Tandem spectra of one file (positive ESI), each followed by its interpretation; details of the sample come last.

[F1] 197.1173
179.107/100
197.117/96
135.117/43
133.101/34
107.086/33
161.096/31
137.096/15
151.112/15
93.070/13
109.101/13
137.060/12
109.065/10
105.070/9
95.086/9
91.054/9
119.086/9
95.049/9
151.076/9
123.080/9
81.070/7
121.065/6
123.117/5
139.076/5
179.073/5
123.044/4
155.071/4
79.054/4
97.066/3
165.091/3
[M+H]+, C11H16O3, O1C(=O)C=C2C(C)(C)CC(O)CC12C, Loliolide [level 2]. Belongs to Benzofurans. Retention 814 s.
Peaks: 79.054 = C6H7+ loss of C5H10O3; 81.070 = C6H9+ loss of C5H8O3; 91.054 = C7H7+ loss of C4H10O3; 93.070 = C7H9+ loss of C4H8O3; 95.049 = C6H7O+ loss of C5H10O2; 95.086 = C7H11+ loss of C4H6O3; 105.070 = C8H9+ loss of C3H8O3; 107.086 = C8H11+ loss of C3H6O3; 109.065 = C7H9O+ loss of C4H8O2; 109.101 = C8H13+ loss of C3H4O3; 119.086 = C9H11+ loss of C2H6O3; 121.065 = C8H9O+ loss of C3H8O2; 123.044 = C7H7O2+ loss of C4H10O; 123.080 = C8H11O+ loss of C3H6O2; 123.117 = C9H15+ loss of C2H2O3; 133.101 = C10H13+ loss of CH2O2 + H2O; 135.117 = C10H15+ loss of CH2O3; 137.060 = C8H9O2+ loss of C3H8O; 137.096 = C9H13O+ loss of C2H4O2; 151.076 = C9H11O2+ loss of C2H6O; 151.112 = C10H15O+ loss of CH2O2; 161.096 = C11H13O+ loss of 2 H2O; 179.107 = C11H15O2+ loss of H2O; 197.117 = C11H17O3+ (precursor)

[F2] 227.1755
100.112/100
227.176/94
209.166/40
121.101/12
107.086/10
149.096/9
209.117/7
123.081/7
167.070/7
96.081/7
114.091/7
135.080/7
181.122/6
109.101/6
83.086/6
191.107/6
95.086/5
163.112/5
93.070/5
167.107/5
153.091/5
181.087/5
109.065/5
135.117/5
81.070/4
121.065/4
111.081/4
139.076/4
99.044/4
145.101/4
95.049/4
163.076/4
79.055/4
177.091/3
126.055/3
Best ion formula, uncertain: C12H23N2O2+. Retention 814 s.
Peaks: 83.086 = C6H11+ loss of C6H12N2O2; 93.070 = C7H9+ loss of C5H14N2O2; 95.086 = C7H11+ loss of C5H12N2O2; 96.081 = C6H10N+ loss of C6H13NO2; 100.112 = C6H14N+ loss of C6H9NO2; 107.086 = C8H11+ loss of C4H12N2O2; 109.065 = C7H9O+ loss of C5H14N2O; 109.101 = C8H13+ loss of C4H10N2O2; 114.091 = C6H12NO+ loss of C6H11NO; 121.101 = C9H13+ loss of C3H10N2O2; 123.081 = C8H11O+ loss of C4H12N2O; 135.080 = C9H11O+ loss of C3H12N2O; 135.117 = C10H15+ loss of C2H8N2O2; 149.096 = C10H13O+ loss of C2H10N2O; 153.091 = C9H13O2+ loss of C3H10N2; 163.112 = C11H15O+ loss of CH8N2O; 167.107 = C10H15O2+ loss of C2H8N2; 181.122 = C11H17O2+ loss of CH6N2; 209.166 = C12H21N2O+ loss of H2O; 227.176 = C12H23N2O2+ (precursor)

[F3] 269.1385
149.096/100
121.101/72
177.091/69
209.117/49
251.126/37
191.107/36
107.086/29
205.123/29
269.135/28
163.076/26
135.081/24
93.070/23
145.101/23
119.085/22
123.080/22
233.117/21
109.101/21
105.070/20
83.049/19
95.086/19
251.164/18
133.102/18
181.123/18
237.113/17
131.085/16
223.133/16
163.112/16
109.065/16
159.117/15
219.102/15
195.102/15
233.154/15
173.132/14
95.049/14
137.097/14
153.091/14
Composition C14H21O5+; not identified further. Retention 814 s.
Peaks: 83.049 = C5H7O+ loss of C9H14O4; 93.070 = C7H9+ loss of C7H12O5; 95.049 = C6H7O+ loss of C8H14O4; 95.086 = C7H11+ loss of C7H10O5; 105.070 = C8H9+ loss of C6H12O5; 107.086 = C8H11+ loss of C6H10O5; 109.065 = C7H9O+ loss of C7H12O4; 109.101 = C8H13+ loss of C6H8O5; 119.085 = C9H11+ loss of C5H10O5; 121.101 = C9H13+ loss of C5H8O5; 123.080 = C8H11O+ loss of C6H10O4; 131.085 = C10H11+ loss of C4H10O5; 133.102 = C10H13+ loss of C4H8O5; 135.081 = C9H11O+ loss of C5H10O4; 137.097 = C9H13O+ loss of C5H8O4; 145.101 = C11H13+ loss of C3H8O5; 149.096 = C10H13O+ loss of C4H8O4; 153.091 = C9H13O2+ loss of C5H8O3; 159.117 = C12H15+ loss of C2H6O5; 163.076 = C10H11O2+ loss of C4H10O3; 163.112 = C11H15O+ loss of C3H6O4; 173.132 = C13H17+ loss of CH4O5; 177.091 = C11H13O2+ loss of C3H8O3; 181.123 = C11H17O2+ loss of C3H4O3; 191.107 = C12H15O2+ loss of C2H6O3; 195.102 = C11H15O3+ loss of C3H6O2; 205.123 = C13H17O2+ loss of CH2O2 + H2O; 209.117 = C12H17O3+ loss of C2H4O2; 219.102 = C13H15O3+ loss of CH6O2; 223.133 = C13H19O3+ loss of CH2O2; 233.117 = C14H17O3+ loss of 2 H2O; 237.113 = C13H17O4+ loss of CH4O

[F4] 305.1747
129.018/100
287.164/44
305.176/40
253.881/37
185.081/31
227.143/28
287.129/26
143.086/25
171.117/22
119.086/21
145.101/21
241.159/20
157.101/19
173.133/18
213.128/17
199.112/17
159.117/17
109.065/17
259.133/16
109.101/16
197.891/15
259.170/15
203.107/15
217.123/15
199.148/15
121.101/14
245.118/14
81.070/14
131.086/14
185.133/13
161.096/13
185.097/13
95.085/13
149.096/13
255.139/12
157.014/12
Composition C18H25O4+; not identified further. Retention 815 s.
Peaks: 81.070 = C6H9+; 95.085 = C7H11+; 109.065 = C7H9O+ loss of C11H16O3; 109.101 = C8H13+ loss of C10H12O4; 119.086 = C9H11+ loss of C9H14O4; 121.101 = C9H13+ loss of C9H12O4; 129.018 = C5H5O4+ loss of C13H20; 131.086 = C10H11+ loss of C8H14O4; 143.086 = C11H11+ loss of C7H14O4; 145.101 = C11H13+ loss of C7H12O4; 149.096 = C10H13O+ loss of C8H12O3; 157.101 = C12H13+ loss of C6H12O4; 159.117 = C12H15+ loss of C6H10O4; 161.096 = C11H13O+ loss of C7H12O3; 171.117 = C13H15+ loss of C5H10O4; 173.133 = C13H17+ loss of C5H8O4; 185.081 = C9H13O4+ loss of C9H12; 185.097 = C13H13O+ loss of C5H12O3; 185.133 = C14H17+ loss of C4H8O4; 199.112 = C14H15O+ loss of C4H10O3; 199.148 = C15H19+ loss of C3H6O4; 203.107 = C13H15O2+ loss of C5H10O2; 213.128 = C15H17O+ loss of C3H8O3; 217.123 = C14H17O2+ loss of C4H8O2; 227.143 = C16H19O+ loss of C2H6O3; 241.159 = C17H21O+ loss of CH2O2 + H2O; 245.118 = C15H17O3+ loss of C3H8O; 255.139 = C17H19O2+ loss of CH6O2; 259.133 = C16H19O3+ loss of C2H6O; 259.170 = C17H23O2+ loss of CH2O2; 287.164 = C18H23O3+ loss of H2O; 305.176 = C18H25O4+ (precursor)

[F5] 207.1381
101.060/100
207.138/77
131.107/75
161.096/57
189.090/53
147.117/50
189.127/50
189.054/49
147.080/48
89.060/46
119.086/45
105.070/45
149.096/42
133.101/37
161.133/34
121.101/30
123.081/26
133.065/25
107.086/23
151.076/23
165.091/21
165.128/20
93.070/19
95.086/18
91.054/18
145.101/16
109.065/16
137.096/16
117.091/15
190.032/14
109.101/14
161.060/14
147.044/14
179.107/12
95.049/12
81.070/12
Composition C13H19O2+; not identified further. Retention 815 s.
Peaks: 81.070 = C6H9+ loss of C7H10O2; 91.054 = C7H7+ loss of C6H12O2; 93.070 = C7H9+ loss of C6H10O2; 95.049 = C6H7O+ loss of C7H12O; 95.086 = C7H11+ loss of C6H8O2; 101.060 = C5H9O2+ loss of C8H10; 105.070 = C8H9+ loss of C5H10O2; 107.086 = C8H11+ loss of C5H8O2; 109.065 = C7H9O+ loss of C6H10O; 109.101 = C8H13+ loss of C5H6O2; 117.091 = C6H13O2+ loss of C7H6; 119.086 = C9H11+ loss of C4H8O2; 121.101 = C9H13+ loss of C4H6O2; 123.081 = C8H11O+ loss of C5H8O; 131.107 = C7H15O2+ loss of C6H4; 133.065 = C9H9O+ loss of C4H10O; 133.101 = C10H13+ loss of C3H6O2; 137.096 = C9H13O+ loss of C4H6O; 145.101 = C11H13+ loss of C2H6O2; 147.080 = C10H11O+ loss of C3H8O; 147.117 = C11H15+ loss of C2H4O2; 149.096 = C10H13O+ loss of C3H6O; 151.076 = C9H11O2+ loss of C4H8; 161.096 = C11H13O+ loss of C2H6O; 161.133 = C12H17+ loss of CH2O2; 165.091 = C10H13O2+ loss of C3H6; 165.128 = C11H17O+ loss of C2H2O; 179.107 = C11H15O2+ loss of C2H4; 189.127 = C13H17O+ loss of H2O; 207.138 = C13H19O2+ (precursor)

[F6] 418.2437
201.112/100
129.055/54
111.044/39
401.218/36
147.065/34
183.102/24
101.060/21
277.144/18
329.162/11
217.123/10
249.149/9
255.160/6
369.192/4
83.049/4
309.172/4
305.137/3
Composition C20H36NO8+; not identified further. Retention 817 s.
Peaks: 83.049 = C5H7O+; 101.060 = C5H9O2+; 111.044 = C6H7O2+; 129.055 = C6H9O3+; 147.065 = C6H11O4+; 183.102 = C10H15O3+; 201.112 = C10H17O4+; 217.123 = C14H17O2+; 255.160 = C14H23O4+ loss of C6H13NO4; 369.192 = C19H29O7+ loss of CH7NO; 401.218 = C20H33O8+ loss of NH3

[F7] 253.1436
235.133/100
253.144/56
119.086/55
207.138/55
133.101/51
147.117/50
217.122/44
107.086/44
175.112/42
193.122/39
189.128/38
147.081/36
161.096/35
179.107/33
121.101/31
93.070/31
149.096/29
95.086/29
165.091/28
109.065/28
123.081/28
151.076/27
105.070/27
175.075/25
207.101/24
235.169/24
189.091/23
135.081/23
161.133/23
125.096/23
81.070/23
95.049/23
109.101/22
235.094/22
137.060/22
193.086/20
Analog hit: artemisinin | CC1CCC2C(C)C(=O)OC3OC4(C)CCC1C32OO4 | [M+H-H2O]+ | delta -12.0000 | -C. That gives C14H21O4+. Treat the relationship as a lead only. Retention 817 s.
Peaks: 81.070 = C6H9+ loss of C8H12O4; 93.070 = C7H9+ loss of C7H12O4; 95.049 = C6H7O+ loss of C8H14O3; 95.086 = C7H11+ loss of C7H10O4; 105.070 = C8H9+ loss of C6H12O4; 107.086 = C8H11+ loss of C6H10O4; 109.065 = C7H9O+ loss of C7H12O3; 109.101 = C8H13+ loss of C6H8O4; 119.086 = C9H11+ loss of C5H10O4; 121.101 = C9H13+ loss of C5H8O4; 123.081 = C8H11O+ loss of C6H10O3; 133.101 = C10H13+ loss of C4H8O4; 135.081 = C9H11O+ loss of C5H10O3; 147.081 = C10H11O+ loss of C4H10O3; 147.117 = C11H15+ loss of C3H6O4; 149.096 = C10H13O+ loss of C4H8O3; 151.076 = C9H11O2+ loss of C5H10O2; 161.096 = C11H13O+ loss of C3H8O3; 161.133 = C12H17+ loss of C2H4O4; 165.091 = C10H13O2+ loss of C4H8O2; 175.112 = C12H15O+ loss of C2H6O3; 179.107 = C11H15O2+ loss of C3H6O2; 189.091 = C12H13O2+ loss of C2H8O2; 189.128 = C13H17O+ loss of CH2O2 + H2O; 193.122 = C12H17O2+ loss of C2H4O2; 207.101 = C12H15O3+ loss of C2H6O; 207.138 = C13H19O2+ loss of CH2O2; 217.122 = C14H17O2+ loss of 2 H2O; 235.133 = C14H19O3+ loss of H2O; 253.144 = C14H21O4+ (precursor)

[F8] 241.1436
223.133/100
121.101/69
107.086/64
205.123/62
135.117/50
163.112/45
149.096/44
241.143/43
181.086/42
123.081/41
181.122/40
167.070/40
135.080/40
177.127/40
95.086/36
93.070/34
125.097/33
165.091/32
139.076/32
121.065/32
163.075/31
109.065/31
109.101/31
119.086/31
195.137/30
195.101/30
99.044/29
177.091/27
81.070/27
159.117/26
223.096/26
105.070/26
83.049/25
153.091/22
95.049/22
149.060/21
Composition C13H21O4+; not identified further. Retention 819 s.
Peaks: 81.070 = C6H9+ loss of C7H12O4; 83.049 = C5H7O+ loss of C8H14O3; 93.070 = C7H9+ loss of C6H12O4; 95.049 = C6H7O+ loss of C7H14O3; 95.086 = C7H11+ loss of C6H10O4; 99.044 = C5H7O2+ loss of C8H14O2; 105.070 = C8H9+ loss of C5H12O4; 107.086 = C8H11+ loss of C5H10O4; 109.065 = C7H9O+ loss of C6H12O3; 109.101 = C8H13+ loss of C5H8O4; 119.086 = C9H11+ loss of C4H10O4; 121.065 = C8H9O+ loss of C5H12O3; 121.101 = C9H13+ loss of C4H8O4; 123.081 = C8H11O+ loss of C5H10O3; 125.097 = C8H13O+ loss of C5H8O3; 135.080 = C9H11O+ loss of C4H10O3; 135.117 = C10H15+ loss of C3H6O4; 139.076 = C8H11O2+ loss of C5H10O2; 149.096 = C10H13O+ loss of C3H8O3; 153.091 = C9H13O2+ loss of C4H8O2; 159.117 = C12H15+ loss of CH6O4; 163.075 = C10H11O2+ loss of C3H10O2; 163.112 = C11H15O+ loss of C2H6O3; 165.091 = C10H13O2+ loss of C3H8O2; 167.070 = C9H11O3+ loss of C4H10O; 177.091 = C11H13O2+ loss of C2H8O2; 177.127 = C12H17O+ loss of CH2O2 + H2O; 181.086 = C10H13O3+ loss of C3H8O; 181.122 = C11H17O2+ loss of C2H4O2; 195.101 = C11H15O3+ loss of C2H6O; 195.137 = C12H19O2+ loss of CH2O2; 205.123 = C13H17O2+ loss of 2 H2O; 223.133 = C13H19O3+ loss of H2O; 241.143 = C13H21O4+ (precursor)

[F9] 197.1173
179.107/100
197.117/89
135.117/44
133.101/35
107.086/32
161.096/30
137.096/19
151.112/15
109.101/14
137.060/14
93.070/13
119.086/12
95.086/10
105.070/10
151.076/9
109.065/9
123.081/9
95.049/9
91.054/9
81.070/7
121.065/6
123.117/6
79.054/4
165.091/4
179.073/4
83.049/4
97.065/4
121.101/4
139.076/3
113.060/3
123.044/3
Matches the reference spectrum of Loliolide. Formula C11H16O3, ion [M+H]+, structure CC1(C)CC(O)CC2(C)OC(=O)C=C12. (Organoheterocyclic compounds > Benzofurans). Retention 819 s.
Peaks: 79.054 = C6H7+ loss of C5H10O3; 81.070 = C6H9+ loss of C5H8O3; 83.049 = C5H7O+ loss of C6H10O2; 91.054 = C7H7+ loss of C4H10O3; 93.070 = C7H9+ loss of C4H8O3; 95.049 = C6H7O+ loss of C5H10O2; 95.086 = C7H11+ loss of C4H6O3; 105.070 = C8H9+ loss of C3H8O3; 107.086 = C8H11+ loss of C3H6O3; 109.065 = C7H9O+ loss of C4H8O2; 109.101 = C8H13+ loss of C3H4O3; 113.060 = C6H9O2+ loss of C5H8O; 119.086 = C9H11+ loss of C2H6O3; 121.065 = C8H9O+ loss of C3H8O2; 123.044 = C7H7O2+ loss of C4H10O; 123.081 = C8H11O+ loss of C3H6O2; 123.117 = C9H15+ loss of C2H2O3; 133.101 = C10H13+ loss of CH2O2 + H2O; 135.117 = C10H15+ loss of CH2O3; 137.060 = C8H9O2+ loss of C3H8O; 137.096 = C9H13O+ loss of C2H4O2; 151.076 = C9H11O2+ loss of C2H6O; 151.112 = C10H15O+ loss of CH2O2; 161.096 = C11H13O+ loss of 2 H2O; 179.107 = C11H15O2+ loss of H2O; 197.117 = C11H17O3+ (precursor)

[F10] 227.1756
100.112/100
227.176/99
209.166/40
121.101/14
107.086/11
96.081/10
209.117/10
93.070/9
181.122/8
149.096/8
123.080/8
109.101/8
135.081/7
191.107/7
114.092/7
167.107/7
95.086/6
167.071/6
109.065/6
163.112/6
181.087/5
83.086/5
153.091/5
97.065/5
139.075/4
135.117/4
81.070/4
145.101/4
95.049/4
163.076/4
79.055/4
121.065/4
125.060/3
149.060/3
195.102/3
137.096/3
Composition C12H23N2O2+; not identified further. Retention 821 s.
Peaks: 81.070 = C6H9+ loss of C6H14N2O2; 83.086 = C6H11+ loss of C6H12N2O2; 93.070 = C7H9+ loss of C5H14N2O2; 95.049 = C6H7O+ loss of C6H16N2O; 95.086 = C7H11+ loss of C5H12N2O2; 96.081 = C6H10N+ loss of C6H13NO2; 97.065 = C6H9O+ loss of C6H14N2O; 100.112 = C6H14N+ loss of C6H9NO2; 107.086 = C8H11+ loss of C4H12N2O2; 109.065 = C7H9O+ loss of C5H14N2O; 109.101 = C8H13+ loss of C4H10N2O2; 114.092 = C6H12NO+ loss of C6H11NO; 121.101 = C9H13+ loss of C3H10N2O2; 123.080 = C8H11O+ loss of C4H12N2O; 135.081 = C9H11O+ loss of C3H12N2O; 135.117 = C10H15+ loss of C2H8N2O2; 139.075 = C8H11O2+ loss of C4H12N2; 145.101 = C11H13+ loss of CH10N2O2; 149.096 = C10H13O+ loss of C2H10N2O; 153.091 = C9H13O2+ loss of C3H10N2; 163.112 = C11H15O+ loss of CH8N2O; 167.107 = C10H15O2+ loss of C2H8N2; 181.122 = C11H17O2+ loss of CH6N2; 209.166 = C12H21N2O+ loss of H2O; 227.176 = C12H23N2O2+ (precursor)

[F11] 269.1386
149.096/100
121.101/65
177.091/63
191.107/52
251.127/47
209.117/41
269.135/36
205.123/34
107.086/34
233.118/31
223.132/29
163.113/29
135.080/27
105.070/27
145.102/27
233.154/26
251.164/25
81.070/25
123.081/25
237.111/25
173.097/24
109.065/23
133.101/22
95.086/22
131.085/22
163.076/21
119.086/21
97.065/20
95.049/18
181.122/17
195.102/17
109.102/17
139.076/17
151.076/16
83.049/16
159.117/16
Composition C14H21O5+; not identified further. Retention 821 s.
Peaks: 81.070 = C6H9+ loss of C8H12O5; 83.049 = C5H7O+ loss of C9H14O4; 95.049 = C6H7O+ loss of C8H14O4; 95.086 = C7H11+ loss of C7H10O5; 97.065 = C6H9O+ loss of C8H12O4; 105.070 = C8H9+ loss of C6H12O5; 107.086 = C8H11+ loss of C6H10O5; 109.065 = C7H9O+ loss of C7H12O4; 109.102 = C8H13+ loss of C6H8O5; 119.086 = C9H11+ loss of C5H10O5; 121.101 = C9H13+ loss of C5H8O5; 123.081 = C8H11O+ loss of C6H10O4; 131.085 = C10H11+ loss of C4H10O5; 133.101 = C10H13+ loss of C4H8O5; 135.080 = C9H11O+ loss of C5H10O4; 139.076 = C8H11O2+ loss of C6H10O3; 145.102 = C11H13+ loss of C3H8O5; 149.096 = C10H13O+ loss of C4H8O4; 151.076 = C9H11O2+ loss of C5H10O3; 159.117 = C12H15+ loss of C2H6O5; 163.076 = C10H11O2+ loss of C4H10O3; 163.113 = C11H15O+ loss of C3H6O4; 173.097 = C12H13O+ loss of C2H8O4; 177.091 = C11H13O2+ loss of C3H8O3; 181.122 = C11H17O2+ loss of C3H4O3; 191.107 = C12H15O2+ loss of C2H6O3; 195.102 = C11H15O3+ loss of C3H6O2; 205.123 = C13H17O2+ loss of CH2O2 + H2O; 209.117 = C12H17O3+ loss of C2H4O2; 233.118 = C14H17O3+ loss of 2 H2O; 251.127 = C14H19O4+ loss of H2O

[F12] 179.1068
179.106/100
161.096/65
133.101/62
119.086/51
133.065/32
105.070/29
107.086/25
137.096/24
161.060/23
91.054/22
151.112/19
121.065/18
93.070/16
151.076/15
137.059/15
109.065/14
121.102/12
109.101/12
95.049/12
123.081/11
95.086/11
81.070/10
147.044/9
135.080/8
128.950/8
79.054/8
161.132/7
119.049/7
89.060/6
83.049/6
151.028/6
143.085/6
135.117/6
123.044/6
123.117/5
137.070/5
Composition C11H15O2+; not identified further. Retention 821 s.
Peaks: 79.054 = C6H7+ loss of C5H8O2; 81.070 = C6H9+ loss of C5H6O2; 83.049 = C5H7O+ loss of C6H8O; 91.054 = C7H7+ loss of C4H8O2; 93.070 = C7H9+ loss of C4H6O2; 95.049 = C6H7O+ loss of C5H8O; 95.086 = C7H11+ loss of C4H4O2; 105.070 = C8H9+ loss of C3H6O2; 107.086 = C8H11+ loss of C3H4O2; 109.065 = C7H9O+ loss of C4H6O; 109.101 = C8H13+ loss of C3H2O2; 119.049 = C8H7O+ loss of C3H8O; 119.086 = C9H11+ loss of C2H4O2; 121.065 = C8H9O+ loss of C3H6O; 121.102 = C9H13+ loss of C2H2O2; 123.044 = C7H7O2+ loss of C4H8; 123.081 = C8H11O+ loss of C3H4O; 123.117 = C9H15+ loss of C2O2; 133.065 = C9H9O+ loss of C2H6O; 133.101 = C10H13+ loss of CH2O2; 135.080 = C9H11O+ loss of C2H4O; 135.117 = C10H15+ loss of CO2; 137.059 = C8H9O2+ loss of C3H6; 137.096 = C9H13O+ loss of C2H2O; 143.085 = C11H11+ loss of 2 H2O; 151.076 = C9H11O2+ loss of C2H4; 151.112 = C10H15O+ loss of CO; 161.096 = C11H13O+ loss of H2O; 179.106 = C11H15O2+ (precursor)

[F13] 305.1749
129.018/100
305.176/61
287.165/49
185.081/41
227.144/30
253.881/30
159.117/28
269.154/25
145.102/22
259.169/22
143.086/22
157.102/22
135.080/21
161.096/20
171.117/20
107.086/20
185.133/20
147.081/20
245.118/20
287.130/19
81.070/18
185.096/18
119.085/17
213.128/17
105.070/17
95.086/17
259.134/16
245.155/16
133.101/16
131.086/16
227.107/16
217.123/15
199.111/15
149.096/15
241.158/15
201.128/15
Composition C18H25O4+; not identified further. Retention 821 s.
Peaks: 81.070 = C6H9+; 95.086 = C7H11+; 105.070 = C8H9+; 107.086 = C8H11+ loss of C10H14O4; 119.085 = C9H11+ loss of C9H14O4; 129.018 = C5H5O4+ loss of C13H20; 131.086 = C10H11+ loss of C8H14O4; 133.101 = C10H13+ loss of C8H12O4; 135.080 = C9H11O+ loss of C9H14O3; 143.086 = C11H11+ loss of C7H14O4; 145.102 = C11H13+ loss of C7H12O4; 147.081 = C10H11O+ loss of C8H14O3; 149.096 = C10H13O+ loss of C8H12O3; 157.102 = C12H13+ loss of C6H12O4; 159.117 = C12H15+ loss of C6H10O4; 161.096 = C11H13O+ loss of C7H12O3; 171.117 = C13H15+ loss of C5H10O4; 185.081 = C9H13O4+ loss of C9H12; 185.096 = C13H13O+ loss of C5H12O3; 185.133 = C14H17+ loss of C4H8O4; 199.111 = C14H15O+ loss of C4H10O3; 201.128 = C14H17O+ loss of C4H8O3; 213.128 = C15H17O+ loss of C3H8O3; 217.123 = C14H17O2+ loss of C4H8O2; 227.107 = C15H15O2+ loss of C3H10O2; 227.144 = C16H19O+ loss of C2H6O3; 241.158 = C17H21O+ loss of CH2O2 + H2O; 245.118 = C15H17O3+ loss of C3H8O; 245.155 = C16H21O2+ loss of C2H4O2; 259.134 = C16H19O3+ loss of C2H6O; 259.169 = C17H23O2+ loss of CH2O2; 269.154 = C18H21O2+ loss of 2 H2O; 287.165 = C18H23O3+ loss of H2O; 305.176 = C18H25O4+ (precursor)

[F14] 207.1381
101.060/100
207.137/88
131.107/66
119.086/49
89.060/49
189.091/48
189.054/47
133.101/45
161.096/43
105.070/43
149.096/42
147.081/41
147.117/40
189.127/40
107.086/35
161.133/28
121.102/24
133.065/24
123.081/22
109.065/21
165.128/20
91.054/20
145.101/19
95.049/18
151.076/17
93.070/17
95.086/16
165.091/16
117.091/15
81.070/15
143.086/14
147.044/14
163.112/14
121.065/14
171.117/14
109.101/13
Composition C13H19O2+; not identified further. Retention 823 s.
Peaks: 81.070 = C6H9+ loss of C7H10O2; 91.054 = C7H7+ loss of C6H12O2; 93.070 = C7H9+ loss of C6H10O2; 95.049 = C6H7O+ loss of C7H12O; 95.086 = C7H11+ loss of C6H8O2; 101.060 = C5H9O2+ loss of C8H10; 105.070 = C8H9+ loss of C5H10O2; 107.086 = C8H11+ loss of C5H8O2; 109.065 = C7H9O+ loss of C6H10O; 109.101 = C8H13+ loss of C5H6O2; 117.091 = C6H13O2+ loss of C7H6; 119.086 = C9H11+ loss of C4H8O2; 121.065 = C8H9O+ loss of C5H10O; 121.102 = C9H13+ loss of C4H6O2; 123.081 = C8H11O+ loss of C5H8O; 131.107 = C7H15O2+ loss of C6H4; 133.065 = C9H9O+ loss of C4H10O; 133.101 = C10H13+ loss of C3H6O2; 143.086 = C11H11+ loss of C2H8O2; 145.101 = C11H13+ loss of C2H6O2; 147.081 = C10H11O+ loss of C3H8O; 147.117 = C11H15+ loss of C2H4O2; 149.096 = C10H13O+ loss of C3H6O; 151.076 = C9H11O2+ loss of C4H8; 161.096 = C11H13O+ loss of C2H6O; 161.133 = C12H17+ loss of CH2O2; 163.112 = C11H15O+ loss of C2H4O; 165.091 = C10H13O2+ loss of C3H6; 165.128 = C11H17O+ loss of C2H2O; 171.117 = C13H15+ loss of 2 H2O; 189.127 = C13H17O+ loss of H2O; 207.137 = C13H19O2+ (precursor)

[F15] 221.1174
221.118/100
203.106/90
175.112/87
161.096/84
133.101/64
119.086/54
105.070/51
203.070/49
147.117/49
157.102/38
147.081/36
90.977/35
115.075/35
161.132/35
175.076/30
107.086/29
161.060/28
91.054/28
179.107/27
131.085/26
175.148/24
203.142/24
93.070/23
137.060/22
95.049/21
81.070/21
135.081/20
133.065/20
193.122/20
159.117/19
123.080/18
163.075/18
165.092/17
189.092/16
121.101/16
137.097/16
Composition C13H17O3+; not identified further. Retention 823 s.
Peaks: 81.070 = C6H9+ loss of C7H8O3; 91.054 = C7H7+ loss of C6H10O3; 93.070 = C7H9+ loss of C6H8O3; 95.049 = C6H7O+ loss of C7H10O2; 105.070 = C8H9+ loss of C5H8O3; 107.086 = C8H11+ loss of C5H6O3; 115.075 = C6H11O2+ loss of C7H6O; 119.086 = C9H11+ loss of C4H6O3; 121.101 = C9H13+ loss of C4H4O3; 123.080 = C8H11O+ loss of C5H6O2; 131.085 = C10H11+ loss of C3H6O3; 133.065 = C9H9O+ loss of C4H8O2; 133.101 = C10H13+ loss of C3H4O3; 135.081 = C9H11O+ loss of C4H6O2; 137.060 = C8H9O2+ loss of C5H8O; 137.097 = C9H13O+ loss of C4H4O2; 147.081 = C10H11O+ loss of C3H6O2; 147.117 = C11H15+ loss of C2H2O3; 157.102 = C12H13+ loss of CH2O2 + H2O; 159.117 = C12H15+ loss of CH2O3; 161.060 = C10H9O2+ loss of C3H8O; 161.096 = C11H13O+ loss of C2H4O2; 163.075 = C10H11O2+ loss of C3H6O; 165.092 = C10H13O2+ loss of C3H4O; 175.076 = C11H11O2+ loss of C2H6O; 175.112 = C12H15O+ loss of CH2O2; 179.107 = C11H15O2+ loss of C2H2O; 189.092 = C12H13O2+ loss of CH4O; 193.122 = C12H17O2+ loss of CO; 203.106 = C13H15O2+ loss of H2O; 221.118 = C13H17O3+ (precursor)

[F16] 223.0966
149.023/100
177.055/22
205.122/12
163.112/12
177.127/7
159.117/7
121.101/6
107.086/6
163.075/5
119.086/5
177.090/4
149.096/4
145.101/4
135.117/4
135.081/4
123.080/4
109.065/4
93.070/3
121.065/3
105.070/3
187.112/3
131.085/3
Composition C12H15O4+; not identified further. Retention 824 s.
Peaks: 107.086 = C8H11+ loss of C4H4O4; 119.086 = C9H11+ loss of C3H4O4; 121.101 = C9H13+ loss of C3H2O4; 135.117 = C10H15+ loss of C2O4; 145.101 = C11H13+ loss of CH2O4; 149.023 = C8H5O3+ loss of C4H10O; 149.096 = C10H13O+ loss of C2H2O3; 163.075 = C10H11O2+ loss of C2H4O2; 177.055 = C10H9O3+ loss of C2H6O; 177.090 = C11H13O2+ loss of CH2O2

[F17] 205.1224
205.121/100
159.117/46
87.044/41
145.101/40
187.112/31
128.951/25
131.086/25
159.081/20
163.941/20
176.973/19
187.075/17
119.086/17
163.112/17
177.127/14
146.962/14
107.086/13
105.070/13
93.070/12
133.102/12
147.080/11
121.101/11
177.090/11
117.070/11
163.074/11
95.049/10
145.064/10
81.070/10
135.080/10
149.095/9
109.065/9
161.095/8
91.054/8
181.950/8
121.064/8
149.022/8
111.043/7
Composition C13H17O2+; not identified further. Retention 824 s.
Peaks: 81.070 = C6H9+ loss of C7H8O2; 87.044 = C4H7O2+ loss of C9H10; 91.054 = C7H7+ loss of C6H10O2; 93.070 = C7H9+ loss of C6H8O2; 95.049 = C6H7O+ loss of C7H10O; 105.070 = C8H9+ loss of C5H8O2; 107.086 = C8H11+ loss of C5H6O2; 109.065 = C7H9O+ loss of C6H8O; 111.043 = C6H7O2+ loss of C7H10; 117.070 = C9H9+ loss of C4H8O2; 119.086 = C9H11+ loss of C4H6O2; 121.064 = C8H9O+ loss of C5H8O; 121.101 = C9H13+ loss of C4H4O2; 131.086 = C10H11+ loss of C3H6O2; 133.102 = C10H13+ loss of C3H4O2; 135.080 = C9H11O+ loss of C4H6O; 145.064 = C10H9O+ loss of C3H8O; 145.101 = C11H13+ loss of C2H4O2; 147.080 = C10H11O+ loss of C3H6O; 149.095 = C10H13O+ loss of C3H4O; 159.081 = C11H11O+ loss of C2H6O; 159.117 = C12H15+ loss of CH2O2; 161.095 = C11H13O+ loss of C2H4O; 163.112 = C11H15O+ loss of C2H2O; 177.090 = C11H13O2+ loss of C2H4; 177.127 = C12H17O+ loss of CO; 187.112 = C13H15O+ loss of H2O; 205.121 = C13H17O2+ (precursor)

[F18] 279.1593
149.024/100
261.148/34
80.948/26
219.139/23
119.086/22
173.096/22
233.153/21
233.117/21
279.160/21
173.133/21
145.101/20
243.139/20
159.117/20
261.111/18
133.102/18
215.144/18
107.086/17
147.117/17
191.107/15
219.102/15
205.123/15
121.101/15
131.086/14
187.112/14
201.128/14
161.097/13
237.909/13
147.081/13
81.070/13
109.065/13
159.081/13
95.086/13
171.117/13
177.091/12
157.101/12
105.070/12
Composition C16H23O4+; not identified further. Retention 825 s.
Peaks: 81.070 = C6H9+ loss of C10H14O4; 95.086 = C7H11+ loss of C9H12O4; 105.070 = C8H9+ loss of C8H14O4; 107.086 = C8H11+ loss of C8H12O4; 109.065 = C7H9O+ loss of C9H14O3; 119.086 = C9H11+ loss of C7H12O4; 121.101 = C9H13+ loss of C7H10O4; 131.086 = C10H11+ loss of C6H12O4; 133.102 = C10H13+ loss of C6H10O4; 145.101 = C11H13+ loss of C5H10O4; 147.081 = C10H11O+ loss of C6H12O3; 147.117 = C11H15+ loss of C5H8O4; 149.024 = C8H5O3+ loss of C8H18O; 157.101 = C12H13+ loss of C4H10O4; 159.081 = C11H11O+ loss of C5H12O3; 159.117 = C12H15+ loss of C4H8O4; 161.097 = C11H13O+ loss of C5H10O3; 171.117 = C13H15+ loss of C3H8O4; 173.096 = C12H13O+ loss of C4H10O3; 173.133 = C13H17+ loss of C3H6O4; 177.091 = C11H13O2+ loss of C5H10O2; 187.112 = C13H15O+ loss of C3H8O3; 191.107 = C12H15O2+ loss of C4H8O2; 201.128 = C14H17O+ loss of C2H6O3; 205.123 = C13H17O2+ loss of C3H6O2; 215.144 = C15H19O+ loss of CH2O2 + H2O; 219.102 = C13H15O3+ loss of C3H8O; 219.139 = C14H19O2+ loss of C2H4O2; 233.117 = C14H17O3+ loss of C2H6O; 233.153 = C15H21O2+ loss of CH2O2; 261.148 = C16H21O3+ loss of H2O; 279.160 = C16H23O4+ (precursor)

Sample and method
Source given for the study: environmental samples
Mass spectrometer: Q Exactive
Preparation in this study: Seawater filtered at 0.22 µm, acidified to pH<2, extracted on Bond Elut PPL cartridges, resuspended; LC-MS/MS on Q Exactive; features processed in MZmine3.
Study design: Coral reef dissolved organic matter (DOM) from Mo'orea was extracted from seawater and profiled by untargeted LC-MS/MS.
Setting: coral reef, Mo'orea
Material: seawater DOM (PPL extract)
Method: Q Exactive LC-MS/MS, PPL extract
Project: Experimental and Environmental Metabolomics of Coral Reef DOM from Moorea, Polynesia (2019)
